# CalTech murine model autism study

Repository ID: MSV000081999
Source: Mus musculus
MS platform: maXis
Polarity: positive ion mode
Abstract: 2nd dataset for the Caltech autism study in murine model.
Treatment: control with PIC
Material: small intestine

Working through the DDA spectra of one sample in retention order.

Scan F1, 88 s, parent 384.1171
**top, over 50%** 252.073 [C9H10N5O4+ (*n1cnc2c(NC(CC(=O)O)C(=O)O)ncnc21)] / 384.115 [C14H18N5O8+ (precursor)]
**mid, 5 to 20%** 162.078 [C7H8N5+] / 188.056 [C8H6N5O+] / 192.052 [C7H6N5O2+] / 206.070 / 234.065 / 253.076
**low, up to 5%** 84.081 / 136.062 [C5H6N5+ protonated adenine] / 159.115 / 216.053 / 254.078 / 294.097 / 309.093 / 349.145
Interpretation: Best structure, with high confidence: S-N6-succinyladenosine, O=C(O)CC(Nc1ncnc2c1ncn2C1OC(CO)C(O)C1O)C(=O)O (C14H17N5O8, [M+H]+). Class: Purine nucleosides.
Possible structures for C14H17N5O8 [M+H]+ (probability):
S-N6-succinyladenosine, O=C(O)CC(Nc1ncnc2c1ncn2C1OC(CO)C(O)C1O)C(=O)O, p=91%
none of these, p=9%

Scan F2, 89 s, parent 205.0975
**top, over 50%** 188.071 [C11H10NO2+ (loss of NH3)]
**high, 20 to 50%** 146.060 [C9H8NO+ (loss of C2H5NO)] / 205.098 [C11H13N2O2+ (precursor)]
**mid, 5 to 20%** 118.065 [C8H8N+ (loss of C3H5NO2)] / 144.080 [C10H10N+ (loss of CH3NO2)] / 159.091 [C10H11N2+ (loss of CH2O2)] / 189.073
**low, up to 5%** 170.061 [C11H8NO+ (loss of H2O + NH3)]
Interpretation: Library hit: Tryptophan; C11H12N2O2; [M+H]+; NC(Cc1c[nH]c2ccccc12)C(=O)O. Could also be O=C(O)CNCc1c[nH]c2ccccc12. Class: Organoheterocyclic compounds > Indoles and derivatives.

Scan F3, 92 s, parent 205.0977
**top, over 50%** 188.071 [C11H10NO2+ (loss of NH3)]
**high, 20 to 50%** 146.060 [C9H8NO+ (loss of C2H5NO)] / 205.098 [C11H13N2O2+ (precursor)]
**mid, 5 to 20%** 118.065 [C8H8N+ (loss of C3H5NO2)] / 144.081 [C10H10N+ (loss of CH3NO2)] / 159.091 [C10H11N2+ (loss of CH2O2)] / 189.074
**low, up to 5%** 170.060 [C11H8NO+ (loss of H2O + NH3)]
Interpretation: Putatively Tryptophan (C11H12N2O2, [M+H]+): NC(Cc1c[nH]c2ccccc12)C(=O)O Alternative with the same formula: O=C(O)CNCc1c[nH]c2ccccc12. Belongs to Organoheterocyclic compounds / Indoles and derivatives.

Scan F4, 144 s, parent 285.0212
**top, over 50%** 156.011 [C6H6NO2S+] / 285.021 [C10H10ClN4O2S+ (precursor)]
**mid, 5 to 20%** 92.050 [C6H6N+] / 108.044 [C6H6NO+] / 130.017 [C4H5ClN3+] / 157.012
**low, up to 5%** 158.010
Interpretation: [M+H]+, C10H9ClN4O2S, Nc1ccc(S(=O)(=O)Nc2ccc(Cl)nn2)cc1, Sulfachloropyridazine [level 2] Could also be Sulfaclozine (Nc1ccc(S(=O)(=O)Nc2cncc(Cl)n2)cc1). Class: Benzene and substituted derivatives.

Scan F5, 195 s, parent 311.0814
**top, over 50%** 311.081 [C12H15N4O4S+ (precursor)]
**high, 20 to 50%** 156.077 [C6H10N3O2+]
**mid, 5 to 20%** 156.011 [C6H6NO2S+] / 245.104 [C12H13N4O2+ (loss of H2O2S)]
**low, up to 5%** 92.050 [C6H6N+] / 108.044 [C6H6NO+] / 127.050 [C5H7N2O2+] / 141.055 / 154.061 [C6H8N3O2+] / 155.069 / 157.079 / 173.056 [C6H9N2O4+] / 218.023 [C6H8N3O4S+ (loss of C6H7N)] / 230.080 / 236.033
Interpretation: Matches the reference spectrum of Sulfadimethoxine. Formula C12H14N4O4S, ion [M+H]+, structure COc1cc(NS(=O)(=O)c2ccc(N)cc2)nc(OC)n1. Alternative with the same formula: Sulfadoxine (COc1ncnc(NS(=O)(=O)c2ccc(N)cc2)c1OC). Class: Benzene and substituted derivatives.

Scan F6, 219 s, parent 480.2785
**top, over 50%** 126.022 [C2H8NO3S+] / 480.280 [C26H42NO5S+ (precursor)]
**high, 20 to 50%** 337.252 [C24H33O+] / 462.266 [C26H40NO4S+ (loss of H2O)]
**mid, 5 to 20%** 131.083 / 133.106 / 149.132 [C11H17+] / 159.119 / 161.134 / 175.149 / 199.149 / 208.062 / 211.148 [C16H19+] / 309.262 [C20H37S+] / 338.254 / 355.262 [C24H35O2+] / 356.260 / 463.266
Interpretation: The ion is C26H42NO5S+. Class: Steroids and steroid derivatives. May be an in-source fragment.

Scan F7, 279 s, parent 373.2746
**top, over 50%** 355.264 [C24H35O2+ (loss of H2O)] / 373.275 [C24H37O3+ (precursor)]
**high, 20 to 50%** 356.268
**mid, 5 to 20%** 81.073 / 109.101 [C8H13+] / 133.101 [C10H13+] / 147.119 / 149.130 / 159.116 [C12H15+] / 161.131 / 173.134 / 185.131 / 195.134 / 213.167 / 313.217 / 337.254 [C24H33O+ (loss of 2 H2O)] / 343.262 [C23H35O2+ (loss of CH2O)] / 357.275
Interpretation: The ion is C24H37O3+. Class: Steroids and steroid derivatives.

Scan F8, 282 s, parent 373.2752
**top, over 50%** 355.264 [C24H35O2+ (loss of H2O)] / 373.275 [C24H37O3+ (precursor)]
**mid, 5 to 20%** 101.057 / 159.117 [C12H15+] / 161.132 [C12H17+] / 171.115 / 185.132 [C14H17+] / 195.139 / 254.202 / 287.194 / 308.065 / 316.919 / 337.253 [C24H33O+ (loss of 2 H2O)] / 338.257 / 352.178 / 356.266
**low, up to 5%** 135.119 / 267.036
Interpretation: The ion is C24H37O3+. Class: Steroids and steroid derivatives.

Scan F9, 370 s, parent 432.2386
**top, over 50%** 119.086 [C9H11+] / 415.212 [C24H31O6+ (loss of NH3)]
**mid, 5 to 20%** 85.029 [C4H5O2+] / 111.041 / 120.089 / 135.080 [C9H11O+] / 281.141 [C18H19NO2+•] / 340.979 / 416.219
**low, up to 5%** 91.057 / 107.088 / 227.968 / 262.948 / 292.004 / 300.996 / 310.997 / 331.068 / 360.109
Interpretation: The ion is C24H34NO6+.

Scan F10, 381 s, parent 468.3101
**top, over 50%** 184.074 [C5H15NO4P+] / 468.309 [C22H47NO7P+ (precursor)]
**high, 20 to 50%** 104.107 [C5H14NO+]
**mid, 5 to 20%** 125.000 [C2H6O4P+] / 285.242 [C17H33O3+] / 450.299 [C22H45NO6P+ (loss of H2O)]
**low, up to 5%** 166.065 [C12H8N+] / 185.078
Interpretation: Fragments are those of a lysophosphatidylcholine. Mass fits LPC 14:0, C22H46NO7P, as [M+H]+.

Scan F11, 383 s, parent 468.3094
**top, over 50%** 184.074 [C5H15NO4P+] / 468.312 [C22H47NO7P+ (precursor)]
**high, 20 to 50%** 104.108 [C5H14NO+]
**mid, 5 to 20%** 185.080 / 450.287
**low, up to 5%** 86.095 / 124.998 / 269.998 / 285.246 / 415.281 / 457.259
Interpretation: Lipid: LPC 14:0 (C22H46NO7P, [M+H]+). The spectrum gives chain length, not branching or attachment site.

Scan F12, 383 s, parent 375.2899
**top, over 50%** 357.278 [C24H37O2+ (loss of H2O)]
**high, 20 to 50%** 358.281
**mid, 5 to 20%** 119.085 [C9H11+] / 121.102 [C9H13+] / 133.100 [C10H13+] / 135.116 [C10H15+] / 161.131 / 167.106 [C10H15O2+] / 175.150 / 195.139 / 211.149 / 215.182 / 247.179 / 275.199 / 339.271 / 340.273
**low, up to 5%** 187.147 [C14H19+] / 243.212
Interpretation: The ion is C24H39O3+. Class: Steroids and steroid derivatives.

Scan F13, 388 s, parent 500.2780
**top, over 50%** 500.279 [C25H43NO7P+ (precursor)]
**high, 20 to 50%** 359.257 / 482.264
**mid, 5 to 20%** 79.053 [C6H7+] / 201.162 / 216.068 / 360.266 [C19H39NO3P+] / 483.269
**low, up to 5%** 119.084 / 145.098 / 173.016 / 198.059 / 285.220 [C20H29O+] / 286.221 / 404.770 / 437.190 / 498.257 / 498.327
Interpretation: LPE 20:5, C25H42NO7P, [M+H]+; lysophosphatidylethanolamine by its class-specific fragments.

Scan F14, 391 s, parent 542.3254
**top, over 50%** 184.074 [C5H15NO4P+] / 542.326 [C28H49NO7P+ (precursor)]
**high, 20 to 50%** 104.107 [C5H14NO+]
**mid, 5 to 20%** 86.096 [C5H12N+] / 125.000 [C2H6O4P+] / 185.077 / 258.110 [C8H21NO6P+] / 524.318 / 540.308
**low, up to 5%** 184.029 / 481.234 / 498.488 / 507.504
Interpretation: Level 3: LPC 20:5 | C28H48NO7P | [M+H]+. The chain is known only by its carbons and double bonds.

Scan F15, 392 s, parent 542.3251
**top, over 50%** 542.325 [C28H49NO7P+ (precursor)]
**high, 20 to 50%** 184.074 [C5H15NO4P+]
**mid, 5 to 20%** 104.108 [C5H14NO+]
**low, up to 5%** 125.002 / 185.077 / 258.110 [C8H21NO6P+] / 451.498 / 507.499 / 519.021 / 524.316 / 525.320 / 540.310
Interpretation: Lipid: LPC 20:5 (C28H48NO7P, [M+H]+). Double-bond position and branching are not determined.

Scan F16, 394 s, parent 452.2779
**top, over 50%** 311.260 / 452.278 [C21H43NO7P+ (precursor)]
**high, 20 to 50%** 434.272
**mid, 5 to 20%** 97.100 [C7H13+] / 135.117 [C10H15+] / 142.031 / 216.066 / 280.264 [C18H34NO+] / 311.225 / 312.267 / 391.230
**low, up to 5%** 237.226 / 250.089 / 281.259 / 297.968 / 311.186 / 313.278 / 377.443
Interpretation: lysophosphatidylethanolamine; LPE 16:1; C21H42NO7P; [M+H]+. Double-bond position and branching are not determined.

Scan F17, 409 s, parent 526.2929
**top, over 50%** 385.274 [C25H37O3+]
**high, 20 to 50%** 338.277 / 526.293 [C27H45NO7P+ (precursor)]
**mid, 5 to 20%** 79.055 [C6H7+] / 106.049 [C3H8NO3+] / 133.101 [C10H13+] / 173.022 [C3H10O6P+] / 184.074 [C5H15NO4P+] / 337.275 [C21H37O3+] / 339.279 / 386.276 / 418.244 / 523.289 / 523.341 / 524.282
**low, up to 5%** 185.080 / 264.245 / 505.285
Interpretation: The ion is C27H45NO7P+. Class: Glycerophospholipids.

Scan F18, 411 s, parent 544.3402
**top, over 50%** 184.073 [C5H15NO4P+] / 544.340 [C28H51NO7P+ (precursor)]
**mid, 5 to 20%** 125.000 [C2H6O4P+] / 185.075 / 361.276
**low, up to 5%** 104.107
Interpretation: [M+H]+ of LPC 20:4, C28H50NO7P (rule-based lipid annotation).

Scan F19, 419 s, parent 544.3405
**top, over 50%** 184.074 [C5H15NO4P+] / 544.340 [C28H51NO7P+ (precursor)]
**mid, 5 to 20%** 104.107 [C5H14NO+] / 542.322
**low, up to 5%** 86.096 [C5H12N+] / 125.000 [C2H6O4P+] / 185.077 / 483.252 / 526.330 [C28H49NO6P+ (loss of H2O)]
Interpretation: lysophosphatidylcholine; LPC 20:4; C28H50NO7P; [M+H]+.

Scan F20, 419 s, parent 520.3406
**top, over 50%** 184.074 [C5H15NO4P+] / 520.341 [C26H51NO7P+ (precursor)]
**high, 20 to 50%** 104.107 [C5H14NO+]
**low, up to 5%** 125.000 [C2H6O4P+] / 185.076 / 337.272 / 502.330 [C26H49NO6P+ (loss of H2O)]
Interpretation: LPC 18:2, C26H50NO7P, [M+H]+; lysophosphatidylcholine by its class-specific fragments. Double-bond position and branching are not determined.
